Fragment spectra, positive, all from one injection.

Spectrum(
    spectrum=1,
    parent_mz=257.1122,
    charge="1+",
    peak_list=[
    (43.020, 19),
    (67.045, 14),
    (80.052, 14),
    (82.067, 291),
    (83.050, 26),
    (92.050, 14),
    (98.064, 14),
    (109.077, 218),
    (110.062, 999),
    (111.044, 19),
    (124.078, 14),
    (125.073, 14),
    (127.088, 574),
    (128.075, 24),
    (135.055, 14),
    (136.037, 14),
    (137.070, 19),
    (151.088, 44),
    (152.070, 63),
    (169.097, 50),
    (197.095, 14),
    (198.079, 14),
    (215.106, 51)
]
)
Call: Composition C11H17N2O5+; not identified further. Confidence 0.95. tR 2.6 min.
Assigned peaks: 82.067 = C5H8N+ | 109.077 = C6H9N2+ | 110.062 = C6H8NO+ | 127.088 = C6H11N2O+ | 151.088 = C8H11N2O+ | 152.070 = C8H10NO2+ | 169.097 = C8H13N2O2+ | 215.106 = C9H15N2O4+

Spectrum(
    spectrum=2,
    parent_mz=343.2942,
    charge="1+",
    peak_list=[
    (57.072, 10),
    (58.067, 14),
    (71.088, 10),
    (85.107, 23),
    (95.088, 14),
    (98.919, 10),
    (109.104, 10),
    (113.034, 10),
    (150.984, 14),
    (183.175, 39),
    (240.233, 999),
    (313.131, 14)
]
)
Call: Level 2: Lauramidopropyl betaine | C19H39N2O3 | [M]+ | [N+](C)(C)(CCCNC(=O)CCCCCCCCCCC)CC(=O)O Branching and double-bond position are not determined by this spectrum. Class: Carboxylic acids and derivatives. tR 2.6 min.
Assigned peaks: 240.233 = C15H30NO+

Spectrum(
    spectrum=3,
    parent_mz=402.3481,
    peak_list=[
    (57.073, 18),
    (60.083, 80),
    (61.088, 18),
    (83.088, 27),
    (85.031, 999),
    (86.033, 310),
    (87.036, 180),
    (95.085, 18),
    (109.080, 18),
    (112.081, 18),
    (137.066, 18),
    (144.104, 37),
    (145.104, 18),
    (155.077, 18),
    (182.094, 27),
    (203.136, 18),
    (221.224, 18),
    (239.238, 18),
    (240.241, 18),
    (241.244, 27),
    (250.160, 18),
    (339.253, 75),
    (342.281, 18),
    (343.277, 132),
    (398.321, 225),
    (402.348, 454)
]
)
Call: Unassigned. tR 2.6 min.

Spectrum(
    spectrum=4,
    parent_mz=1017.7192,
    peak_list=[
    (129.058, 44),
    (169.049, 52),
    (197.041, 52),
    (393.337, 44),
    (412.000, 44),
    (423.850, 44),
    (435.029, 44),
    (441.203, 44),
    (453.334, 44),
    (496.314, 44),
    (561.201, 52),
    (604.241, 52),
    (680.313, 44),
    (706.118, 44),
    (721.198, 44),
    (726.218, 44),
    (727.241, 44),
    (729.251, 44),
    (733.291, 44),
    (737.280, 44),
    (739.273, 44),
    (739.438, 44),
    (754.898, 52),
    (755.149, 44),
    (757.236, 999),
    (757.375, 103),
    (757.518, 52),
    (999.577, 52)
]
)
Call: No annotation. tR 2.6 min.

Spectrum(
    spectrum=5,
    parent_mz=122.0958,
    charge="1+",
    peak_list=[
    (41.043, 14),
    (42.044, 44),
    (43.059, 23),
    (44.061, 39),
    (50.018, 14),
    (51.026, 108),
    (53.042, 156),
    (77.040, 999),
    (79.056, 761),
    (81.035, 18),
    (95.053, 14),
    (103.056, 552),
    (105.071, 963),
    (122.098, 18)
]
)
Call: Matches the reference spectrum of Phenethylamine. Formula C8H11N, ion [M+H]+, structure NCCc1ccccc1. The isomer Phenylethylamine (CC(N)c1ccccc1) fits about as well. Class: Benzenoids > Benzene and substituted derivatives. tR 2.6 min.
Assigned peaks: 77.040 = C6H5+ | 79.056 = C6H7+ | 105.071 = C8H9+ | 122.098 = C8H12N+ precursor

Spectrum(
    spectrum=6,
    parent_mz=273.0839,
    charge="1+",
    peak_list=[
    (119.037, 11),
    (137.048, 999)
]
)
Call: Composition C10H9N8O2+; not identified further. Class: Imidazopyrimidines. Confidence 0.98. tR 2.7 min.

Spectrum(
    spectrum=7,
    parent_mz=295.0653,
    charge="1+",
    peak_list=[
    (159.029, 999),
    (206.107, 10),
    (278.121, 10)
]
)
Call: Composition C10H8N8NaO2+; not identified further. This ion alone may not settle the call. Confidence 0.96. tR 2.7 min.
Assigned peaks: 159.029 = C5H4N4NaO+

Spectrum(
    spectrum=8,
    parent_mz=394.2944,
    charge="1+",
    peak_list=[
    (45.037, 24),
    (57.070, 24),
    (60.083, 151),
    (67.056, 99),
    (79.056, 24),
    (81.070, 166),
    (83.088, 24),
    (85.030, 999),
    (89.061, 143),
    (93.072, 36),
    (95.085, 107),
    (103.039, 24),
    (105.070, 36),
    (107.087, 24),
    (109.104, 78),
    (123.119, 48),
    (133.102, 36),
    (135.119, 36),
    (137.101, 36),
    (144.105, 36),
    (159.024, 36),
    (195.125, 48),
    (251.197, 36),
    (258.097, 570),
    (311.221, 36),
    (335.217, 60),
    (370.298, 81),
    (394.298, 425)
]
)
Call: Composition C23H40NO4+; not identified further. Class: Fatty Acyls. Confidence 1.00. tR 2.7 min.
Assigned peaks: 81.070 = C6H9+ | 85.030 = C4H5O2+ | 95.085 = C7H11+ | 123.119 = C9H15+ | 394.298 = C23H40NO4+ precursor

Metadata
Organism: Haliotis discus hannai
Acquired on: ABI Sciex 5600 TripleTOF
Run details: material: hepatopancreas; treatment: 31 °C acute heat for 3 hours; acclimation: 30 °C for 62 days; method: positive ion mode, HILIC; heat exposure: group H exposure to 31°C for 3hours; chromatography: HILIC; Acquity UPLC BEH Amide (100 x 2.1mm, 1.7µm)
Dataset: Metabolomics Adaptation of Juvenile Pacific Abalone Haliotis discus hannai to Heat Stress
